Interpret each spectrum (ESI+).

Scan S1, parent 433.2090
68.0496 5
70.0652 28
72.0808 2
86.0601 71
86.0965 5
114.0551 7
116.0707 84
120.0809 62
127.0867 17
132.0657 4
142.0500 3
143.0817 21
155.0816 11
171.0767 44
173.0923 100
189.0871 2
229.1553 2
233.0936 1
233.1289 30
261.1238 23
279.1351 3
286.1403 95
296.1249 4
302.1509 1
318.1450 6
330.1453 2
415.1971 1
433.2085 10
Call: Ion C21H29N4O6+, likely [M+H]+ of C21H28N4O6; structure open. Retention time: 2.9 min.
Fragment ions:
m/z 433.2085 precursor
m/z 318.1450 C16H20N3O4+
m/z 286.1403 C12H20N3O5+
m/z 261.1238 C14H17N2O3+
m/z 233.1289 C13H17N2O2+
m/z 173.0923 C7H13N2O3+
m/z 171.0767 C7H11N2O3+
m/z 155.0816 C7H11N2O2+
m/z 143.0817 C6H11N2O2+
m/z 127.0867 C6H11N2O+
m/z 120.0809 C8H10N+
m/z 116.0707 C5H10NO2+
m/z 114.0551 C5H8NO2+
m/z 86.0965 C5H12N+
m/z 86.0601 C4H8NO+
m/z 70.0652 C4H8N+
m/z 68.0496 C4H6N+
Candidates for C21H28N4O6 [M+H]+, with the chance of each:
NC(Cc1ccccc1)C(=O)N1CC(O)CC1C(=O)NCC(=O)N1CCCC1C(=O)O (in silico), p=22%
none of these, p=78%

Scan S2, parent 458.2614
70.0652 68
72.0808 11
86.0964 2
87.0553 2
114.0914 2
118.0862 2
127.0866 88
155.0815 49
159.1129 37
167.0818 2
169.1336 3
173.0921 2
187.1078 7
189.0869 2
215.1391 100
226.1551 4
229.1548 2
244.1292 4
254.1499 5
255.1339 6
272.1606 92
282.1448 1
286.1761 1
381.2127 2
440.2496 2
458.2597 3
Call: Ion C20H36N5O7+, likely [M+H]+ of C20H35N5O7; structure open. Likely class: Polypeptides. Retention time: 2.9 min.
Fragment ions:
m/z 458.2597 precursor
m/z 272.1606 C12H22N3O4+
m/z 255.1339 C12H19N2O4+
m/z 254.1499 C12H20N3O3+
m/z 215.1391 C10H19N2O3+
m/z 187.1078 C8H15N2O3+
m/z 159.1129 C7H15N2O2+
m/z 155.0815 C7H11N2O2+
m/z 127.0866 C6H11N2O+
m/z 72.0808 C4H10N+
m/z 70.0652 C4H8N+
Candidates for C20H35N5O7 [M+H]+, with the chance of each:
CC(C)C(NC(=O)C1CCCN1C(=O)CNC(=O)C(NC(=O)C(N)CO)C(C)C)C(=O)O (in silico), p=17%
none of these, p=83%

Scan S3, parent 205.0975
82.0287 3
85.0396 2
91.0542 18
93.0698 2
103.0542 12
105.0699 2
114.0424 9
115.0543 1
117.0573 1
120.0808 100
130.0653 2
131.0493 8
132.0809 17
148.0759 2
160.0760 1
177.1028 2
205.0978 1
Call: Composition C11H13N2O2+; not identified further. Retention time: 2.8 min.
Fragment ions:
m/z 205.0978 precursor
m/z 132.0809 C9H10N+ loss of C2H3NO2
m/z 131.0493 C9H7O+ loss of C2H6N2O
m/z 120.0808 C8H10N+ loss of C3H3NO2
m/z 103.0542 C8H7+
m/z 91.0542 C7H7+

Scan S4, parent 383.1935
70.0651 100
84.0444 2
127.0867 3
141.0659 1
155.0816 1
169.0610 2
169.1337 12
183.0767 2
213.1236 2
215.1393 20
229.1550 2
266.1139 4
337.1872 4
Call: Ion C17H27N4O6+, likely [M+H]+ of C17H26N4O6; structure open. Retention time: 2.8 min.
Fragment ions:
m/z 215.1393 C10H19N2O3+
m/z 169.1337 C9H17N2O+
m/z 70.0651 C4H8N+
Candidates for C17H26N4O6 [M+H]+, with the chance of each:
CC(C)C(NC(=O)C1CCCN1C(=O)CNC(=O)C1CCC(=O)N1)C(=O)O (in silico), p=20%
none of these, p=80%

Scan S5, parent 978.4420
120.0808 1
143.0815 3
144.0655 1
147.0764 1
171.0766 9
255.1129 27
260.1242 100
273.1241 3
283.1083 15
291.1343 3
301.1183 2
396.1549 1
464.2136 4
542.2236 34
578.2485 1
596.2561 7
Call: Unassigned. Retention time: 2.8 min.

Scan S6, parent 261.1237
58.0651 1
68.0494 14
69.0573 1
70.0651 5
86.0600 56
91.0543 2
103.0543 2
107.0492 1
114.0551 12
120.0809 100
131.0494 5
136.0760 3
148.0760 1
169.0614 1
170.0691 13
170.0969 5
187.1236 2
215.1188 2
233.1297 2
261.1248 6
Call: Composition C14H17N2O3+; not identified further. Retention time: 2.8 min.
Fragment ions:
m/z 261.1248 precursor
m/z 170.0969 C12H12N+ loss of C2H5NO3
m/z 170.0691 C7H10N2O3+•
m/z 131.0494 C9H7O+
m/z 120.0809 C8H10N+
m/z 114.0551 C5H8NO2+
m/z 86.0600 C4H8NO+
m/z 70.0651 C4H8N+
m/z 68.0494 C4H6N+

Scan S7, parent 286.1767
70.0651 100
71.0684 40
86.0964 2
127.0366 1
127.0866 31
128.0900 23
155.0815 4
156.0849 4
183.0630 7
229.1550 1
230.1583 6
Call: Ion C13H24N3O4+, likely [M+H]+ of C13H23N3O4; structure open. Retention time: 2.8 min.
Fragment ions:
m/z 127.0866 C6H11N2O+
m/z 70.0651 C4H8N+

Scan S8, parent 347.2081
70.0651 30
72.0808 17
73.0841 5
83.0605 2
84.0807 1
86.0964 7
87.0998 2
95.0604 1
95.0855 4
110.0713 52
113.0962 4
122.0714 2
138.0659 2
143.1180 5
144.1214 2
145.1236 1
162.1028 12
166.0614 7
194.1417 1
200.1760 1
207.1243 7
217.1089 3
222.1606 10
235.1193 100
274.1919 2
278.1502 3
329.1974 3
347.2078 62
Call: Formula C18H26N4O3 ([M+H]+), rings plus double bonds: 8. No structure assigned. Retention time: 2.8 min.
Fragment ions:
m/z 347.2078 precursor
m/z 235.1193 C11H15N4O2+
m/z 222.1606 C12H20N3O+
m/z 207.1243 C10H15N4O+
m/z 166.0614 C7H8N3O2+
m/z 162.1028 C9H12N3+
m/z 143.1180 C7H15N2O+
m/z 113.0962 C7H13O+
m/z 110.0713 C5H8N3+
m/z 86.0964 C5H12N+
m/z 72.0808 C4H10N+
m/z 70.0651 C4H8N+

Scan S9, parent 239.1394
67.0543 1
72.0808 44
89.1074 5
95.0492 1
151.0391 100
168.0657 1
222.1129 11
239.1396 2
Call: Composition C12H19N2O3+; not identified further. Retention time: 2.9 min.
Fragment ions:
m/z 239.1396 precursor
m/z 222.1129 C12H16NO3+ loss of NH3
m/z 151.0391 C8H7O3+ loss of C4H12N2
m/z 89.1074 C4H13N2+
m/z 72.0808 C4H10N+

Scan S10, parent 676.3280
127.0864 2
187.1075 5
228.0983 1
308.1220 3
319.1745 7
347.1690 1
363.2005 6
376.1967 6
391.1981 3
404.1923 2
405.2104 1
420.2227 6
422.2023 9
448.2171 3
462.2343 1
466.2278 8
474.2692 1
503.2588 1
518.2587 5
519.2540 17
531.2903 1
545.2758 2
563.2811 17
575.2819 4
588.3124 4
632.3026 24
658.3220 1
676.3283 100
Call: Ion C29H47N7NaO10+, likely [M+Na]+ of C29H47N7O10; structure open. Retention time: 2.8 min.
Fragment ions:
m/z 676.3283 precursor
m/z 519.2540 C22H36N6NaO7+
m/z 466.2278 C19H33N5NaO7+
m/z 308.1220 C12H19N3NaO5+
m/z 228.0983 C9H14N3O4+
m/z 187.1075 C8H15N2O3+
m/z 127.0864 C6H11N2O+

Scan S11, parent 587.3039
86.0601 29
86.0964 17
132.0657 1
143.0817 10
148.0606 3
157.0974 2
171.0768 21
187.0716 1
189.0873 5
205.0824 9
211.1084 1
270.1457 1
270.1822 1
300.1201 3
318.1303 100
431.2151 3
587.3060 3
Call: Ion C25H43N6O10+, likely [M+H]+ of C25H42N6O10; structure open. Retention time: 2.9 min.
Fragment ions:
m/z 587.3060 precursor
m/z 318.1303 C12H20N3O7+
m/z 189.0873 C7H13N2O4+
m/z 171.0768 C7H11N2O3+
m/z 143.0817 C6H11N2O2+
m/z 86.0964 C5H12N+
m/z 86.0601 C4H8NO+

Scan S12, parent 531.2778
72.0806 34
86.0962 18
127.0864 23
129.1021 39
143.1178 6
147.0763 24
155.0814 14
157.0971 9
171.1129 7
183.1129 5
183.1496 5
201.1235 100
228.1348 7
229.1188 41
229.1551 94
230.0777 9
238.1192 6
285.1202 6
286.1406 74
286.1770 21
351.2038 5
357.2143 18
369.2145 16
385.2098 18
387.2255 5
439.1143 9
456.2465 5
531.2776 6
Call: Ion C22H39N6O9+, likely [M+H]+ of C22H38N6O9; structure open. Retention time: 2.8 min.
Fragment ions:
m/z 531.2776 precursor
m/z 456.2465 C20H34N5O7+ loss of C2H5NO2
m/z 369.2145 C17H29N4O5+
m/z 357.2143 C16H29N4O5+
m/z 351.2038 C17H27N4O4+
m/z 286.1770 C13H24N3O4+
m/z 286.1406 C12H20N3O5+
m/z 285.1202 C11H17N4O5+
m/z 238.1192 C11H16N3O3+
m/z 230.0777 C8H12N3O5+
m/z 229.1551 C11H21N2O3+
m/z 228.1348 C10H18N3O3+
m/z 201.1235 C9H17N2O3+
m/z 183.1496 C10H19N2O+
m/z 183.1129 C9H15N2O2+
m/z 171.1129 C8H15N2O2+
m/z 157.0971 C7H13N2O2+
m/z 155.0814 C7H11N2O2+
m/z 147.0763 C5H11N2O3+
m/z 143.1178 C7H15N2O+
m/z 129.1021 C6H13N2O+
m/z 127.0864 C6H11N2O+
m/z 86.0962 C5H12N+
m/z 72.0806 C4H10N+

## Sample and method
Sample origin: Burkholderia
Mass spectrometer: Orbitrap ID-X
Study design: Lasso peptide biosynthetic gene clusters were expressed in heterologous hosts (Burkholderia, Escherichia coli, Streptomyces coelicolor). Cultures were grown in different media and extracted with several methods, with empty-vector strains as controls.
Method: Orbitrap ID-X LC-MS/MS
Extract: butanol
Medium: 2S4G
Study: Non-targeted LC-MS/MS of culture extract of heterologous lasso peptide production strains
